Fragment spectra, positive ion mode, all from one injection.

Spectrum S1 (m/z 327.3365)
81.0700 5 C6H9+
86.0965 83 C5H12N+
95.0857 5 C7H11+
97.1010 2
98.0601 12 C5H8NO+
99.0630 5
103.1230 8 C5H15N2+
109.1011 3
111.1167 2
123.1167 2
131.0491 4
132.0524 4
161.0595 2
162.0636 3
165.1148 5
166.1183 6
242.2476 2
310.3099 26 C20H40NO+ (loss of NH3)
327.3368 100 C20H43N2O+ (precursor)
Result: palmitoylputrescine, CCCCCCCCCCCCCCCC(=O)NCCCCN or a close isomer (C20H42N2O, [M+H]+). Likely class: Fatty Acyls. Retention time: 4.8 min.

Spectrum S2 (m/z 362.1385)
105.0335 100 C7H5O+
113.0597 6 C6H9O2+
127.0753 3
136.0757 3
240.1018 18 C15H14NO2+
362.1386 15 C22H20NO4+ (precursor)
Result: Composition C22H20NO4+; not identified further. Retention time: 4.3 min.

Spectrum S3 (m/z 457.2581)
107.0857 7 C8H11+
111.0438 2
119.0855 35 C9H11+
121.1009 5 C9H13+
133.1011 41 C10H13+
135.0804 14 C9H11O+
159.1168 5 C12H15+
161.1325 100 C12H17+
175.1120 2
177.1273 2
Result: Ion formula probably C27H37O6+. This ion alone may not settle the call. Retention time: 5.1 min.

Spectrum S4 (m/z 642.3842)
87.0441 9 C4H7O2+
89.0598 85 C4H9O2+
105.0698 6 C8H9+
107.0490 4 C7H7O+
121.0649 12 C8H9O+
133.0648 13 C9H9O+
133.0860 52 C6H13O3+
135.0805 55 C9H11O+
161.0963 60 C11H13O+
177.1122 9 C8H17O4+
177.1264 2
179.1064 6 C11H15O2+
187.1115 8 C13H15O+
205.1225 24 C13H17O2+
207.1383 8 C13H19O2+
223.1329 17 C13H19O3+
249.1482 9 C15H21O3+
267.1589 56 C15H23O4+
311.1849 100 C17H27O5+
355.2119 59 C19H31O6+
399.2392 8 C21H35O7+
447.3478 4
Result: Likely formula C33H52O11 ([M+NH4]+, ion C33H56NO11+). Retention time: 4.0 min.
Structure candidates for C33H52O11 [M+NH4]+, most likely first: CC(C)(c1ccc(OCCOCCOCCOCCO)cc1)c1ccc(OCCOCCOCCOCCOCCO)cc1 (in silico) (0.19) | not listed (0.81)

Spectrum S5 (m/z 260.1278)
90.0155 1
95.0858 1 C7H11+
172.9555 1
217.1106 1 C13H15NO2+•
232.1334 11 C14H18NO2+ (loss of CO)
242.1163 1
245.1050 5 C14H15NO3+•
256.0262 1
260.1283 100 C15H18NO3+ (precursor)
Result: Composition C15H18NO3+; not identified further. Retention time: 4.1 min.
Structure candidates for C15H17NO3 [M+H]+, most likely first: COC1=C(C)C(=O)c2c(c(C)c3n2CCCC3)C1=O (0.26) | COc1cc(OC)c2[nH]c3c(c2c1C=O)CCCC3 (0.03) | not listed (0.71)

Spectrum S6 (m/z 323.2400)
81.0701 46 C6H9+
83.0857 15 C6H11+
93.0700 34 C7H9+
95.0856 45 C7H11+
105.0700 10 C8H9+
107.0856 39 C8H11+
109.1012 26 C8H13+
111.0264 47 C6H7S+
119.0856 15 C9H11+
121.1012 33 C9H13+
123.1168 27 C9H15+
125.0420 12 C7H9S+
131.0526 14 C6H11OS+
133.1012 16 C10H13+
135.1169 45 C10H15+
137.1325 14 C10H17+
147.1168 11 C11H15+
149.1326 21 C11H17+
153.0733 22 C9H13S+
175.1481 16 C13H19+
209.1359 13 C13H21S+
323.2402 100 C20H35OS+ (precursor)
Result: Ion C20H35OS+; neutral C20H34OS, RDBE 4; structure open. Retention time: 5.9 min.

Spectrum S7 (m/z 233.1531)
121.0649 10 C8H9O+
149.0597 47 C9H9O2+ (loss of C6H12)
163.1119 6 C11H15O+ (loss of C4H6O)
173.0967 8 C12H13O+ (loss of C3H8O)
191.1066 100 C12H15O2+ (loss of C3H6)
201.1025 8
233.1534 19 C15H21O2+ (precursor)
Result: Composition C15H21O2+; not identified further. Retention time: 4.6 min.

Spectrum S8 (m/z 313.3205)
81.0700 4 C6H9+
83.0856 3
95.0856 6 C7H11+
97.1012 3
109.1010 3
111.1169 2
123.1169 2
242.2479 2
248.9004 3
268.2633 3
277.2162 3
295.2270 4
296.2944 100 C19H38NO+ (loss of NH3)
313.3209 75 C19H41N2O+ (precursor)
Result: Composition C19H41N2O+; not identified further. Retention time: 4.6 min.

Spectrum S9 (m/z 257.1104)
99.0263 6 C5H7S+
117.0571 2
130.0651 13 C9H8N+
142.0651 13 C10H8N+
143.0730 4 C10H9N+•
157.0760 9 C10H9N2+
160.0219 2 C9H6NS+ (loss of C6H11N)
169.0761 5 C11H9N2+ (loss of C4H8S)
170.0602 2
174.0373 35 C10H8NS+ (loss of C5H9N)
175.0451 18 C10H9NS+•
176.0528 11 C10H10NS+ (loss of C5H7N)
182.0839 31 C12H10N2+•
185.0712 3
201.0480 11 C11H9N2S+ (loss of C4H8)
209.1074 8 C14H13N2+ (loss of CH4S)
214.0553 3
215.0638 16 C12H11N2S+ (loss of C3H6)
223.1231 11 C15H15N2+ (loss of H2S)
224.1308 7 C15H16N2+•
242.0871 2
257.1106 100 C15H17N2S+ (precursor)
Result: Ion formula probably C15H17N2S+. Retention time: 4.0 min.

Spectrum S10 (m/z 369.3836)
86.0965 37 C5H12N+
103.1231 3
119.0856 100 C9H11+
128.1070 3
145.1336 8 C7H17N2O+
326.1157 3
352.3574 10 C23H46NO+ (loss of NH3)
369.3847 44 C23H49N2O+ (precursor)
Result: Likely formula C23H48N2O ([M+H]+, ion C23H49N2O+). Retention time: 5.7 min.

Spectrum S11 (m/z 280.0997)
95.0491 5 C6H7O+
133.0648 47 C9H9O+
149.0235 3
150.0264 4
219.0716 2
234.0947 100 C13H16NOS+ (loss of CH2O2)
238.1343 3
280.0995 21 C14H18NO3S+ (precursor)
Result: Ion formula probably C14H18NO3S+. Retention time: 4.1 min.

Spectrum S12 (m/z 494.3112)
89.0598 38
90.0634 5
107.0495 3
121.0643 4
133.0646 4
133.0860 39
134.0893 10
135.0804 100 C9H11O+
136.0839 48
161.0964 14 C11H13O+
162.0990 5
179.1065 14 C11H15O2+
220.1336 3
223.1332 65 C13H19O3+
224.1367 50
267.1588 47 C15H23O4+
268.1623 74
312.1894 5
327.9646 3
368.9879 3
459.3147 4
Result: Likely formula C27H40O7 ([M+NH4]+, ion C27H44NO7+). Retention time: 3.9 min.

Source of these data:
Organism: Homo sapiens
Instrument: Q Exactive
Extract: methanol-water (1:1)
Clinical group: no disease reported
Method: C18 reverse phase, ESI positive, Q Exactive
Material: tooth powder
Dataset: phase2 1000 teeth
